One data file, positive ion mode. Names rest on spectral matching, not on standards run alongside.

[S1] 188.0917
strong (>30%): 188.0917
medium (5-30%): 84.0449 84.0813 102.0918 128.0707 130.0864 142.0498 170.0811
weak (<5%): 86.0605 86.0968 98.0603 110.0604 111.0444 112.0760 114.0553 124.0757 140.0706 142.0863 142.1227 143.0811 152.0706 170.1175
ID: Likely formula C8H13NO4 ([M+H]+, ion C8H14NO4+). (p = 0.77). Observed at 0.9 min.
Peak formulas, by exact mass: 84.0449 = C4H6NO+; 84.0813 = C5H10N+; 86.0605 = C4H8NO+; 86.0968 = C5H12N+; 98.0603 = C5H8NO+ (C3H6O3 lost); 102.0918 = C5H12NO+ (C3H2O3 lost); 110.0604 = C6H8NO+ (C2H6O3 lost); 111.0444 = C6H7O2+ (C2H7NO2 lost); 112.0760 = C6H10NO+ (C2H4O3 lost); 114.0553 = C5H8NO2+ (C3H6O2 lost); 124.0757 = C7H10NO+ (CH2O2 + H2O lost); 128.0707 = C6H10NO2+ (C2H4O2 lost); 130.0864 = C6H12NO2+ (C2H2O2 lost); 140.0706 = C7H10NO2+ (CH4O2 lost); 142.0498 = C6H8NO3+ (C2H6O lost); 142.0863 = C7H12NO2+ (CH2O2 lost); 152.0706 = C8H10NO2+ (2 H2O lost); 170.0811 = C8H12NO3+ (H2O lost); 188.0917 = precursor

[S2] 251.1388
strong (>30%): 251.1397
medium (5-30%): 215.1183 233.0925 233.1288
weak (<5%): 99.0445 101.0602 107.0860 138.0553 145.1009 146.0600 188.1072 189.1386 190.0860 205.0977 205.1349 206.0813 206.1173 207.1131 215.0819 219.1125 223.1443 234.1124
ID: The ion is C13H19N2O3+. (p = 0.95). Observed at 2.2 min.
Peak formulas, by exact mass: 99.0445 = C5H7O2+; 101.0602 = C5H9O2+; 107.0860 = C8H11+; 138.0553 = C7H8NO2+; 145.1009 = C11H13+; 146.0600 = C9H8NO+; 188.1072 = C12H14NO+ (CH5NO2 lost); 189.1386 = C12H17N2+ (CH2O3 lost); 190.0860 = C11H12NO2+ (C2H7NO lost); 205.0977 = C11H13N2O2+ (C2H6O lost); 206.0813 = C11H12NO3+ (C2H7N lost); 206.1173 = C12H16NO2+ (CH3NO lost); 207.1131 = C11H15N2O2+ (C2H4O lost); 215.1183 = C13H15N2O+ (2 H2O lost); 219.1125 = C12H15N2O2+ (CH4O lost); 223.1443 = C12H19N2O2+ (CO lost); 233.1288 = C13H17N2O2+ (H2O lost); 234.1124 = C13H16NO3+ (NH3 lost); 251.1397 = precursor

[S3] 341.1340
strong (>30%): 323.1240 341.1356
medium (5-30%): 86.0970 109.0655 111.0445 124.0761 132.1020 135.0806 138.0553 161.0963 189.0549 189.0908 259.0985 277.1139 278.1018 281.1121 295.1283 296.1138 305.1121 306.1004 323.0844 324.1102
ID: The ion is C15H21N2O7+. (p = 0.95). Observed at 0.9 min.
Peak formulas, by exact mass: 86.0970 = C5H12N+; 109.0655 = C7H9O+; 111.0445 = C6H7O2+; 124.0761 = C7H10NO+; 132.1020 = C6H14NO2+; 135.0806 = C9H11O+; 138.0553 = C7H8NO2+; 161.0963 = C11H13O+; 189.0549 = C11H9O3+; 189.0908 = C12H13O2+; 278.1018 = C14H16NO5+ (CH5NO2 lost); 295.1283 = C14H19N2O5+ (CH2O2 lost); 296.1138 = C14H18NO6+ (CH3NO lost); 323.1240 = C15H19N2O6+ (H2O lost); 341.1356 = precursor

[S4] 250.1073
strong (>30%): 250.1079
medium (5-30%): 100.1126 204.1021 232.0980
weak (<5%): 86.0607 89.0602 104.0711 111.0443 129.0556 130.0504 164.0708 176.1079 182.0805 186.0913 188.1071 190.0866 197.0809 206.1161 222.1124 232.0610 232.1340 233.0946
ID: The ion is C13H16NO4+. (p = 0.95). Observed at 1.0 min.
Peak formulas, by exact mass: 86.0607 = C4H8NO+; 89.0602 = C4H9O2+; 104.0711 = C4H10NO2+; 111.0443 = C6H7O2+; 129.0556 = C6H9O3+; 130.0504 = C5H8NO3+; 164.0708 = C9H10NO2+ (C4H6O2 lost); 176.1079 = C11H14NO+ (C2H2O3 lost); 182.0805 = C9H12NO3+ (C4H4O lost); 186.0913 = C12H12NO+ (CH2O2 + H2O lost); 188.1071 = C12H14NO+ (CH2O3 lost); 190.0866 = C11H12NO2+ (C2H4O2 lost); 197.0809 = C10H13O4+ (C3H3N lost); 204.1021 = C12H14NO2+ (CH2O2 lost); 222.1124 = C12H16NO3+ (CO lost); 232.0980 = C13H14NO3+ (H2O lost); 250.1079 = precursor

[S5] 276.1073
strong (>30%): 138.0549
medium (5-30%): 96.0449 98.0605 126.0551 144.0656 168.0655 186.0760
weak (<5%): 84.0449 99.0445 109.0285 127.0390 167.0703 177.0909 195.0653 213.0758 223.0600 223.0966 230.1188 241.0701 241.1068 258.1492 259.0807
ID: The ion is C11H18NO7+. (p = 1.00). Observed at 1.4 min.
Peak formulas, by exact mass: 84.0449 = C4H6NO+; 96.0449 = C5H6NO+; 98.0605 = C5H8NO+; 126.0551 = C6H8NO2+; 138.0549 = C7H8NO2+; 144.0656 = C6H10NO3+; 168.0655 = C8H10NO3+; 186.0760 = C8H12NO4+ (C3H6O3 lost)

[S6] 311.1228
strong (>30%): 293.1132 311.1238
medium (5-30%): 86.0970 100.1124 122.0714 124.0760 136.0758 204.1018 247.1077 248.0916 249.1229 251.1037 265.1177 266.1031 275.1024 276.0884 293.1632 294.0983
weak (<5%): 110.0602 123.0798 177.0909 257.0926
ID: The ion is C14H19N2O6+. (p = 1.00). Observed at 1.3 min.
Peak formulas, by exact mass: 86.0970 = C5H12N+; 100.1124 = C6H14N+; 110.0602 = C6H8NO+; 123.0798 = C8H11O+; 124.0760 = C7H10NO+; 136.0758 = C8H10NO+; 177.0909 = C11H13O2+; 204.1018 = C12H14NO2+; 247.1077 = C13H15N2O3+ (CH2O2 + H2O lost); 248.0916 = C13H14NO4+ (CH5NO2 lost); 249.1229 = C13H17N2O3+ (CH2O3 lost); 251.1037 = C12H15N2O4+ (C2H4O2 lost); 257.0926 = C14H13N2O3+ (3 H2O lost); 266.1031 = C13H16NO5+ (CH3NO lost); 275.1024 = C14H15N2O4+ (2 H2O lost); 293.1132 = C14H17N2O5+ (H2O lost); 294.0983 = C14H16NO6+ (NH3 lost); 311.1238 = precursor

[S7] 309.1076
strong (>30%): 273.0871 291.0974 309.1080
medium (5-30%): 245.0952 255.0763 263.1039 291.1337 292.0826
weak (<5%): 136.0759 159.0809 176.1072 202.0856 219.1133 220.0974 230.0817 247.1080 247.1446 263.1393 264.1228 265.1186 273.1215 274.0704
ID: The ion is C14H17N2O6+. (p = 1.00). Observed at 1.4 min.
Peak formulas, by exact mass: 136.0759 = C8H10NO+; 159.0809 = C11H11O+; 176.1072 = C11H14NO+; 202.0856 = C12H12NO2+; 219.1133 = C12H15N2O2+ (C2H2O4 lost); 220.0974 = C12H14NO3+ (C2H3NO3 lost); 230.0817 = C13H12NO3+ (CH5NO3 lost); 247.1080 = C13H15N2O3+ (CH2O3 lost); 255.0763 = C14H11N2O3+ (3 H2O lost); 263.1039 = C13H15N2O4+ (CH2O2 lost); 265.1186 = C13H17N2O4+ (CO2 lost); 273.0871 = C14H13N2O4+ (2 H2O lost); 291.0974 = C14H15N2O5+ (H2O lost); 292.0826 = C14H14NO6+ (NH3 lost); 309.1080 = precursor

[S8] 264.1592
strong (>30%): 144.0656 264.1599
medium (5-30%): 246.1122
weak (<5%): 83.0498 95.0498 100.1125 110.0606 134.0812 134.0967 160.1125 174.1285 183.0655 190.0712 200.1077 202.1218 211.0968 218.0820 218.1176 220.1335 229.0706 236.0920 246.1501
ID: The ion is C15H22NO3+. (p = 0.94). Observed at 1.2 min.
Peak formulas, by exact mass: 144.0656 = C6H10NO3+; 200.1077 = C13H14NO+ (C2H8O2 lost); 218.1176 = C13H16NO2+ (C2H6O lost); 220.1335 = C13H18NO2+ (C2H4O lost); 264.1599 = precursor

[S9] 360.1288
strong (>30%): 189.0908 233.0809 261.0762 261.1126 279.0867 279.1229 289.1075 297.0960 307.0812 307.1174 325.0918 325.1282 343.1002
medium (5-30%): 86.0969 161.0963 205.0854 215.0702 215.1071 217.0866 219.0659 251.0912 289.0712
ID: The ion is C15H22NO9+. (p = 0.99). Observed at 2.0 min.
Peak formulas, by exact mass: 161.0963 = C11H13O+; 189.0908 = C12H13O2+; 205.0854 = C12H13O3+; 215.0702 = C13H11O3+; 215.1071 = C14H15O2+; 217.0866 = C13H13O3+; 219.0659 = C12H11O4+; 233.0809 = C13H13O4+; 251.0912 = C13H15O5+; 261.0762 = C14H13O5+ (CH9NO4 lost); 279.0867 = C14H15O6+ (CH7NO3 lost); 289.0712 = C15H13O6+ (H9NO3 lost); 307.0812 = C15H15O7+ (2 H2O + NH3 lost); 325.0918 = C15H17O8+ (H2O + NH3 lost)

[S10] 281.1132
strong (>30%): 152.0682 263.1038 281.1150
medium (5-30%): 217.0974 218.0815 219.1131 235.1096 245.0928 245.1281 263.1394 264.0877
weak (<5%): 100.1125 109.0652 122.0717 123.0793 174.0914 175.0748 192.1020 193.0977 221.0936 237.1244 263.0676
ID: The ion is C13H17N2O5+. (p = 0.96). Observed at 1.1 min.
Peak formulas, by exact mass: 174.0914 = C11H12NO+; 193.0977 = C10H13N2O2+ (C3H4O3 lost); 217.0974 = C12H13N2O2+ (CH2O2 + H2O lost); 218.0815 = C12H12NO3+ (CH5NO2 lost); 219.1131 = C12H15N2O2+ (CH2O3 lost); 237.1244 = C12H17N2O3+ (CO2 lost); 245.0928 = C13H13N2O3+ (2 H2O lost); 263.1038 = C13H15N2O4+ (H2O lost); 264.0877 = C13H14NO5+ (NH3 lost); 281.1150 = precursor

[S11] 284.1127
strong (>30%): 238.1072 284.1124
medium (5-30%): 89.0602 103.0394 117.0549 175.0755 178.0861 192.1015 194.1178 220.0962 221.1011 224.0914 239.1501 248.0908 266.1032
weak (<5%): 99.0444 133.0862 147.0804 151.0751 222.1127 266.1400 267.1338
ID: Likely formula C13H17NO6 ([M+H]+, ion C13H18NO6+). (p = 0.92). Observed at 1.5 min.
Peak formulas, by exact mass: 89.0602 = C4H9O2+; 99.0444 = C5H7O2+; 103.0394 = C4H7O3+; 117.0549 = C5H9O3+; 133.0862 = C6H13O3+; 147.0804 = C10H11O+; 151.0751 = C9H11O2+; 175.0755 = C11H11O2+; 178.0861 = C10H12NO2+; 192.1015 = C11H14NO2+ (C2H4O4 lost); 194.1178 = C11H16NO2+ (C2H2O4 lost); 220.0962 = C12H14NO3+ (CH2O2 + H2O lost); 222.1127 = C12H16NO3+ (CH2O3 lost); 224.0914 = C11H14NO4+ (C2H4O2 lost); 238.1072 = C12H16NO4+ (CH2O2 lost); 266.1032 = C13H16NO5+ (H2O lost); 284.1124 = precursor

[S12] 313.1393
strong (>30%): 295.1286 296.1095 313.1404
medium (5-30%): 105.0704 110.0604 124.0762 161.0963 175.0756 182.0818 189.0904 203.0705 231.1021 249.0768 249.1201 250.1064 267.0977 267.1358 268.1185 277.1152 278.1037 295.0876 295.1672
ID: The ion is C14H21N2O6+. (p = 0.99). Observed at 2.1 min.
Peak formulas, by exact mass: 105.0704 = C8H9+; 110.0604 = C6H8NO+; 124.0762 = C7H10NO+; 161.0963 = C11H13O+; 175.0756 = C11H11O2+; 182.0818 = C9H12NO3+; 189.0904 = C12H13O2+; 203.0705 = C12H11O3+; 249.0768 = C13H13O5+ (CH8N2O lost); 267.0977 = C12H15N2O5+ (C2H6O lost); 268.1185 = C13H18NO5+ (CH3NO lost); 278.1037 = C14H16NO5+ (H2O + NH3 lost); 295.1286 = C14H19N2O5+ (H2O lost); 313.1404 = precursor

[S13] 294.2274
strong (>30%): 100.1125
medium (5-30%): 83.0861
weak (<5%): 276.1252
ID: Likely formula C14H31NO5 ([M+H]+, ion C14H32NO5+). (p = 0.99). Observed at 1.3 min.
Candidates for C14H31NO5 [M+H]+, with the chance of each: NCCCCCCOCCOCCOCCOCCO (in silico) 14%; something else 86%
Peak formulas, by exact mass: 83.0861 = C6H11+; 100.1125 = C6H14N+

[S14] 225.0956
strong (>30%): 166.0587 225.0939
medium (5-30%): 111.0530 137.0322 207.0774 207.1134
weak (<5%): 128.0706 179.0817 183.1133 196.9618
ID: Likely formula C7H14N4O3 ([M+Na]+, ion C7H14N4NaO3+). (p = 0.94). Observed at 0.9 min.
Peak formulas, by exact mass: 111.0530 = C3H8N2NaO+; 137.0322 = C4H6N2NaO2+ (C3H8N2O lost); 166.0587 = C5H9N3NaO2+ (C2H5NO lost); 225.0939 = precursor

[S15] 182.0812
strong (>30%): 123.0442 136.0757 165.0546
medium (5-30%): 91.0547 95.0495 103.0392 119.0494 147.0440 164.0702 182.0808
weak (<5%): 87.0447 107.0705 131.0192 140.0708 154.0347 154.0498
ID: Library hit: Tyrosine; C9H11NO3; [M+H]+; NC(Cc1ccc(O)cc1)C(=O)O. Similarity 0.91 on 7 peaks. Observed at 0.9 min.
Peak formulas, by exact mass: 91.0547 = C7H7+ (C2H5NO3 lost); 95.0495 = C6H7O+ (C3H5NO2 lost); 119.0494 = C8H7O+ (CH5NO2 lost); 123.0442 = C7H7O2+ (C2H5NO lost); 136.0757 = C8H10NO+ (CH2O2 lost); 147.0440 = C9H7O2+ (H2O + NH3 lost); 165.0546 = C9H9O3+ (NH3 lost); 182.0808 = precursor

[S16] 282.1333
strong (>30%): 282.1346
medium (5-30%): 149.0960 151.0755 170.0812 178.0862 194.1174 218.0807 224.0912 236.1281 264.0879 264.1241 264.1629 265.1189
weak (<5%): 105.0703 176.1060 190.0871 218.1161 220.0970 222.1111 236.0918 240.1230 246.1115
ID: Likely formula C14H19NO5 ([M+H]+, ion C14H20NO5+). (p = 0.94). Observed at 1.9 min.
Peak formulas, by exact mass: 105.0703 = C8H9+; 149.0960 = C10H13O+; 151.0755 = C9H11O2+; 170.0812 = C8H12NO3+; 178.0862 = C10H12NO2+; 190.0871 = C11H12NO2+ (C3H8O3 lost); 194.1174 = C11H16NO2+ (C3H4O3 lost); 218.0807 = C12H12NO3+ (C2H8O2 lost); 220.0970 = C12H14NO3+ (C2H6O2 lost); 224.0912 = C11H14NO4+ (C3H6O lost); 236.0918 = C12H14NO4+ (C2H6O lost); 236.1281 = C13H18NO3+ (CH2O2 lost); 240.1230 = C12H18NO4+ (C2H2O lost); 264.1241 = C14H18NO4+ (H2O lost); 282.1346 = precursor

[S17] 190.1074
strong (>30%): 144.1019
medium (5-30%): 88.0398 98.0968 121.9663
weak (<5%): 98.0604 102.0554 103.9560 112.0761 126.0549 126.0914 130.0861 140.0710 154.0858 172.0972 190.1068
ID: The ion is C8H16NO4+. Likely class: Carboxylic acids and derivatives. (p = 1.00). Observed at 1.0 min.
Peak formulas, by exact mass: 88.0398 = C3H6NO2+; 98.0968 = C6H12N+ (C2H4O4 lost); 144.1019 = C7H14NO2+ (CH2O2 lost); 190.1068 = precursor

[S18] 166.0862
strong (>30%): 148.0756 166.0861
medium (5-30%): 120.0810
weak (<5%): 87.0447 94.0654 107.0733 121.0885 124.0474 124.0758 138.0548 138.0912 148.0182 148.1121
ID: Likely formula C9H11NO2 ([M+H]+, ion C9H12NO2+). (p = 0.77). Observed at 0.9 min.
Peak formulas, by exact mass: 87.0447 = C4H7O2+ (C5H5N lost); 120.0810 = C8H10N+ (CH2O2 lost); 138.0548 = C7H8NO2+ (C2H4 lost); 138.0912 = C8H12NO+ (CO lost); 148.0756 = C9H10NO+ (H2O lost); 166.0861 = precursor

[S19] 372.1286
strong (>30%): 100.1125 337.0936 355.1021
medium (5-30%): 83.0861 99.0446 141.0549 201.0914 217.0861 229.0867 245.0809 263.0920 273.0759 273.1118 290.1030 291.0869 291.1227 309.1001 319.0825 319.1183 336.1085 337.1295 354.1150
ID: The ion is C16H22NO9+. (p = 1.00). Observed at 1.2 min.
Peak formulas, by exact mass: 83.0861 = C6H11+; 99.0446 = C5H7O2+; 141.0549 = C7H9O3+; 201.0914 = C13H13O2+; 217.0861 = C13H13O3+; 229.0867 = C14H13O3+; 245.0809 = C14H13O4+; 263.0920 = C14H15O5+; 273.0759 = C15H13O5+ (CH9NO4 lost); 290.1030 = C15H16NO5+ (CH6O4 lost); 291.0869 = C15H15O6+ (CH7NO3 lost); 319.0825 = C16H15O7+ (2 H2O + NH3 lost); 336.1085 = C16H18NO7+ (2 H2O lost); 355.1021 = C16H19O9+ (NH3 lost)

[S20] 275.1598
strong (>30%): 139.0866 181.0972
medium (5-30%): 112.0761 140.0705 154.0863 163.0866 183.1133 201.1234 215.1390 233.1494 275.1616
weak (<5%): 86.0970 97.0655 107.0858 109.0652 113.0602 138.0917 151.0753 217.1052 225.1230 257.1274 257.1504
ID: The ion is C12H23N2O5+. (p = 0.95). Observed at 1.9 min.
Peak formulas, by exact mass: 112.0761 = C6H10NO+; 139.0866 = C7H11N2O+; 140.0705 = C7H10NO2+; 154.0863 = C8H12NO2+; 163.0866 = C9H11N2O+; 181.0972 = C9H13N2O2+ (C3H10O3 lost); 183.1133 = C9H15N2O2+ (C3H8O3 lost); 201.1234 = C9H17N2O3+ (C3H6O2 lost); 215.1390 = C10H19N2O3+ (C2H4O2 lost); 233.1494 = C10H21N2O4+ (C2H2O lost); 257.1504 = C12H21N2O4+ (H2O lost); 275.1616 = precursor

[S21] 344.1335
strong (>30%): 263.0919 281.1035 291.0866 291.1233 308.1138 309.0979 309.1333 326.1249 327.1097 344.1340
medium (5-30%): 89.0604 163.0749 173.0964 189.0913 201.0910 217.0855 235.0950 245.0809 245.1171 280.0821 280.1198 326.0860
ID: The ion is C15H22NO8+. (p = 1.00). Observed at 2.1 min.
Peak formulas, by exact mass: 89.0604 = C4H9O2+; 163.0749 = C10H11O2+; 173.0964 = C12H13O+; 189.0913 = C12H13O2+; 201.0910 = C13H13O2+; 217.0855 = C13H13O3+; 245.0809 = C14H13O4+ (CH9NO4 lost); 263.0919 = C14H15O5+ (CH7NO3 lost); 280.0821 = C13H14NO6+ (C2H8O2 lost); 291.0866 = C15H15O6+ (2 H2O + NH3 lost); 308.1138 = C15H18NO6+ (2 H2O lost); 309.0979 = C15H17O7+ (H2O + NH3 lost); 326.1249 = C15H20NO7+ (H2O lost); 344.1340 = precursor

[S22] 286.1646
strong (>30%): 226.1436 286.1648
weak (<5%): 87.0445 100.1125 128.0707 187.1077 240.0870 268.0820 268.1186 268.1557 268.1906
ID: The ion is C14H24NO5+. (p = 0.99). Observed at 1.0 min.
Peak formulas, by exact mass: 226.1436 = C12H20NO3+ (C2H4O2 lost); 286.1648 = precursor

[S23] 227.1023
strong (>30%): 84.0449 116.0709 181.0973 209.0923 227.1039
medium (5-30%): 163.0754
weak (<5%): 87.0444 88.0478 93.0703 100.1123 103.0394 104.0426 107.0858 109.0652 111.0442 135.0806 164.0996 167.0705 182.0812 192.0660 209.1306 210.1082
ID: Tentative: PyroGlu-Pro (C10H14N2O4, [M+H]+), O=C1CCC(C(=O)N2CCCC2C(=O)O)N1, or a close isomer. Belongs to Organic acids and derivatives / Carboxylic acids and derivatives. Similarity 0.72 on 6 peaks. Observed at 1.8 min.
Peak formulas, by exact mass: 84.0449 = C4H6NO+; 116.0709 = C5H10NO2+; 167.0705 = C9H11O3+ (CH4N2O lost); 181.0973 = C9H13N2O2+ (CH2O2 lost); 182.0812 = C9H12NO3+ (CH3NO lost); 192.0660 = C10H10NO3+ (H2O + NH3 lost); 209.0923 = C10H13N2O3+ (H2O lost); 227.1039 = precursor

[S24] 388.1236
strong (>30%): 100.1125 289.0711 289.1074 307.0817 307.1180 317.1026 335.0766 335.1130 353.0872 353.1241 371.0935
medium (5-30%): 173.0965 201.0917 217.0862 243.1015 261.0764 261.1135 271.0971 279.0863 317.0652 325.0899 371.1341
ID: The ion is C16H22NO10+. (p = 0.99). Observed at 1.1 min.
Peak formulas, by exact mass: 173.0965 = C12H13O+; 201.0917 = C13H13O2+; 217.0862 = C13H13O3+; 243.1015 = C15H15O3+; 261.0764 = C14H13O5+; 261.1135 = C15H17O4+; 279.0863 = C14H15O6+; 289.0711 = C15H13O6+ (CH9NO4 lost); 307.0817 = C15H15O7+ (CH7NO3 lost); 317.0652 = C16H13O7+ (H9NO3 lost); 335.0766 = C16H15O8+ (2 H2O + NH3 lost); 353.0872 = C16H17O9+ (H2O + NH3 lost)

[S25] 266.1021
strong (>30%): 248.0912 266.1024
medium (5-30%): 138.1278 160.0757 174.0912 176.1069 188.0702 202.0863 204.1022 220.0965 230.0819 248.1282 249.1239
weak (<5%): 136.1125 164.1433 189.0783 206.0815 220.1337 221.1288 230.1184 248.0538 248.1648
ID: Likely formula C13H15NO5 ([M+H]+, ion C13H16NO5+). (p = 0.89). Observed at 1.7 min.
Peak formulas, by exact mass: 136.1125 = C9H14N+; 160.0757 = C10H10NO+; 174.0912 = C11H12NO+ (C2H4O4 lost); 176.1069 = C11H14NO+ (C2H2O4 lost); 188.0702 = C11H10NO2+ (C2H6O3 lost); 202.0863 = C12H12NO2+ (CH2O2 + H2O lost); 204.1022 = C12H14NO2+ (CH2O3 lost); 220.0965 = C12H14NO3+ (CH2O2 lost); 230.0819 = C13H12NO3+ (2 H2O lost); 248.0912 = C13H14NO4+ (H2O lost); 266.1024 = precursor

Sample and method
Source given for the study: environmental samples
Instrument: Q Exactive
Study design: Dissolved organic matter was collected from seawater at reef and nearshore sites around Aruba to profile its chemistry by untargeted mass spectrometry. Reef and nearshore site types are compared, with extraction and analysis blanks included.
Material: seawater dissolved organic matter
Depth (m): 10
Setting: reef
Extract: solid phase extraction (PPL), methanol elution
Method: C18 reverse phase, Q Exactive
Title: DOM samples from Aruba 2019
